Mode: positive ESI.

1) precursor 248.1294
STRONG (15-100%): 248.1297 [precursor] | WEAK (0-15%): 72.0819 [C4H10N+ (C10H8O3 lost)], 231.1143, 84.0455 [C4H6NO+ (C10H12O2 lost)], 187.1239, 118.0870 [C5H12NO2+ (C9H6O lost)], 116.0715 [C5H10NO2+ (C9H8O lost)], 230.1201 [C14H16NO2+ (H2O lost)], 86.0974 [C5H12N+ (C9H6O3 lost)], 150.0588, 58.0663 [C3H8N+ (C11H10O3 lost)], 104.0538, 202.1247 [C13H16NO+ (CH2O2 lost)], 202.0869 [C12H12NO2+ (C2H6O lost)], 111.0449 [C6H7O2+ (C8H11NO lost)], 88.0402 [C3H6NO2+ (C11H12O lost)], 55.0555 [C4H7+ (C10H11NO3 lost)], 203.1198, 101.0609 [C5H9O2+ (C9H9NO lost)], 188.1086 [C12H14NO+ (C2H4O2 lost)], 184.0970 [C9H14NO3+ (C5H4 lost)], 231.0776
Identity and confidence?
The ion is C14H18NO3+. (p = 1.00). RT 2.4 min.

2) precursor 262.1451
STRONG (15-100%): 262.1455 [precursor] | WEAK (0-15%): 84.0454 [C4H6NO+ (C11H14O2 lost)], 72.0820 [C4H10N+ (C11H10O3 lost)], 118.0871 [C5H12NO2+ (C10H8O lost)], 245.0937, 172.0432, 245.1305, 86.0977 [C5H12N+ (C10H8O3 lost)], 144.0662 [C6H10NO3+ (C9H10 lost)], 88.0404 [C3H6NO2+ (C12H14O lost)], 83.0503 [C5H7O+ (C10H13NO2 lost)], 216.1035 [C13H14NO2+ (C2H6O lost)], 70.0663 [C4H8N+ (C11H12O3 lost)], 218.1177, 111.0451 [C6H7O2+ (C9H13NO lost)], 246.1138 [C14H16NO3+ (CH4 lost)], 217.0989, 244.1356 [C15H18NO2+ (H2O lost)], 144.1029 [C7H14NO2+ (C8H6O lost)], 116.0718 [C5H10NO2+ (C10H10O lost)], 125.0717, 84.0818 [C5H10N+ (C10H10O3 lost)]
What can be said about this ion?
The ion is C15H20NO3+. (p = 0.99). RT 2.4 min.

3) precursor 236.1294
STRONG (15-100%): 236.1294 [precursor] | WEAK (0-15%): 120.0815 [C8H10N+ (C5H8O3 lost)], 219.1139, 121.0767, 218.1185 [C13H16NO2+ (H2O lost)], 176.1072 [C11H14NO+ (C2H4O2 lost)], 159.0660, 219.0805, 178.0867 [C10H12NO2+ (C3H6O lost)], 218.0841, 164.0715 [C9H10NO2+ (C4H8O lost)], 192.1033 [C11H14NO2+ (C2H4O lost)], 190.0866 [C11H12NO2+ (C2H6O lost)], 70.0663 [C4H8N+ (C9H10O3 lost)], 190.1237 [C12H16NO+ (CH2O2 lost)], 126.0557 [C6H8NO2+ (C7H10O lost)], 146.0608 [C9H8NO+ (C4H10O2 lost)], 119.0349, 191.1193, 162.0923 [C10H12NO+ (C3H6O2 lost)], 115.0761 [C6H11O2+ (C7H7NO lost)], 136.0766 [C8H10NO+ (C5H8O2 lost)]
Annotation?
The ion is C13H18NO3+. (p = 0.98). RT 2.4 min.

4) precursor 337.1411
STRONG (15-100%): 337.1422 [precursor], 319.1314 [C16H19N2O5+ (H2O lost)] | WEAK (0-15%): 146.0820 [C6H12NO3+ (C10H9NO3 lost)], 162.1132 [C7H16NO3+ (C9H5NO3 lost)], 319.0936, 160.0979 [C7H14NO3+ (C9H7NO3 lost)], 301.1193 [C16H17N2O4+ (2 H2O lost)], 70.0663 [C4H8N+], 320.1207, 291.0976, 74.0612 [C3H8NO+], 291.1347 [C15H19N2O4+ (CH2O2 lost)], 319.1694, 263.1042 [C13H15N2O4+ (C3H6O2 lost)], 84.0454 [C4H6NO+], 83.0504 [C5H7O+], 126.0557 [C6H8NO2+], 138.0559 [C7H8NO2+ (C9H13NO4 lost)], 110.0614 [C6H8NO+], 58.0663 [C3H8N+], 85.0294 [C4H5O2+], 86.0613 [C4H8NO+]
Identity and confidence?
The ion is C16H21N2O6+. (p = 0.98). RT 2.4 min.

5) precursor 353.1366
STRONG (15-100%): 353.1378 [precursor], 160.0977 [C7H14NO3+ (C9H7NO4 lost)], 335.1266 [C16H19N2O6+ (H2O lost)], 174.1135 [C8H16NO3+ (C8H5NO4 lost)], 74.0613 [C3H8NO+], 88.0768 [C4H10NO+], 102.0561 [C4H8NO2+], 98.0612 [C5H8NO+], 336.1147 | WEAK (0-15%): 335.0887, 118.0872 [C5H12NO2+], 142.0868 [C7H12NO2+], 317.1147 [C16H17N2O5+ (2 H2O lost)], 70.0663 [C4H8N+], 84.0454 [C4H6NO+], 124.0765 [C7H10NO+], 307.1309 [C15H19N2O5+ (CH2O2 lost)], 85.0297 [C4H5O2+], 86.0612 [C4H8NO+], 136.0767 [C8H10NO+], 289.1201 [C15H17N2O4+ (CH2O2 + H2O lost)], 335.1636
What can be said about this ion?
The ion is C16H21N2O7+. (p = 0.98). RT 2.4 min.

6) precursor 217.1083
STRONG (15-100%): 155.0711 [C8H11O3+ (C2H6O2 lost)], 173.0819 [C8H13O4+ (C2H4O lost)], 217.1086 [precursor], 111.0451 [C6H7O2+ (C4H10O3 lost)], 129.0555 [C6H9O3+ (C4H8O2 lost)], 83.0503 [C5H7O+ (C5H10O4 lost)], 138.0557, 126.0559, 84.0456, 101.0608 [C5H9O2+ (C5H8O3 lost)] | WEAK (0-15%): 89.0609 [C4H9O2+ (C6H8O3 lost)], 55.0549 [C4H7+ (C6H10O5 lost)], 123.0814, 145.0766, 158.0820, 127.0762 [C7H11O2+ (C3H6O3 lost)], 70.0657, 199.0976 [C10H15O4+ (H2O lost)], 140.0714, 98.0612, 174.0558, 85.0660 [C5H9O+ (C5H8O4 lost)]
Which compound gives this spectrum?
The ion is C10H17O5+. (p = 0.91). RT 2.4 min.
Ranked candidates: Lactone G (AA-DEG), O=C1CCCCC(=O)OCCOCCO1 as [M+H]+ 6%; bis(2-hydroxyethyl) hexanedioate, O=C(CCCCC(=O)OCCO)OCCO as [M+H-H2O]+ 5%; none of these 89%

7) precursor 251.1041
STRONG (15-100%): 251.1052 [precursor], 233.0938 [C12H13N2O3+ (H2O lost)], 234.1135 | WEAK (0-15%): 233.1298, 86.0975, 206.1187, 234.0789, 124.0764 [C7H10NO+ (C5H5NO3 lost)], 207.1140 [C11H15N2O2+ (CO2 lost)], 72.0820 [C4H10N+ (C8H5NO4 lost)], 123.0811, 205.0995 [C11H13N2O2+ (CH2O2 lost)], 146.0606 [C9H8NO+ (C3H7NO3 lost)], 190.0871 [C11H12NO2+ (CH3NO2 lost)], 189.1033 [C11H13N2O+ (CH2O3 lost)], 137.0467, 98.0612 [C5H8NO+ (C7H7NO3 lost)], 101.0609 [C5H9O2+ (C7H6N2O2 lost)], 234.1485, 138.0554 [C7H8NO2+ (C5H7NO2 lost)], 136.0764 [C8H10NO+ (C4H5NO3 lost)], 190.1230
Annotation?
The ion is C12H15N2O4+. (p = 1.00). RT 2.5 min.

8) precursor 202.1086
STRONG (15-100%): 84.0455 [C4H6NO+ (C5H10O3 lost)], 75.0452 [C3H7O2+ (C6H9NO2 lost)], 86.0975 [C5H12N+ (C4H4O4 lost)], 202.1083 [precursor], 99.0451 [C5H7O2+ (C4H9NO2 lost)], 113.0606 [C6H9O2+ (C3H7NO2 lost)], 83.0503 [C5H7O+ (C4H9NO3 lost)], 142.0870 [C7H12NO2+ (C2H4O2 lost)], 111.0449 [C6H7O2+ (C3H9NO2 lost)], 97.0659 [C6H9O+ (C3H7NO3 lost)], 98.0611 [C5H8NO+ (C4H8O3 lost)], 141.0918 [C8H13O2+ (CH3NO2 lost)], 125.0607 [C7H9O2+ (C2H7NO2 lost)], 124.0765 [C7H10NO+ (C2H6O3 lost)], 128.0714 [C6H10NO2+ (C3H6O2 lost)] | WEAK (0-15%): 110.0610 [C6H8NO+ (C3H8O3 lost)], 143.0711 [C7H11O3+ (C2H5NO lost)], 86.0611 [C4H8NO+ (C5H8O3 lost)], 60.0456 [C2H6NO+ (C7H10O3 lost)], 88.0404 [C3H6NO2+ (C6H10O2 lost)], 100.0766 [C5H10NO+ (C4H6O3 lost)], 184.0978 [C9H14NO3+ (H2O lost)]
Best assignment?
The ion is C9H16NO4+. (p = 0.99). RT 2.5 min.

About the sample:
Listed for the study as a whole: Synechococcus, environmental samples
Mass spectrometer: Q Exactive
Method: Pos mode, MS2
Data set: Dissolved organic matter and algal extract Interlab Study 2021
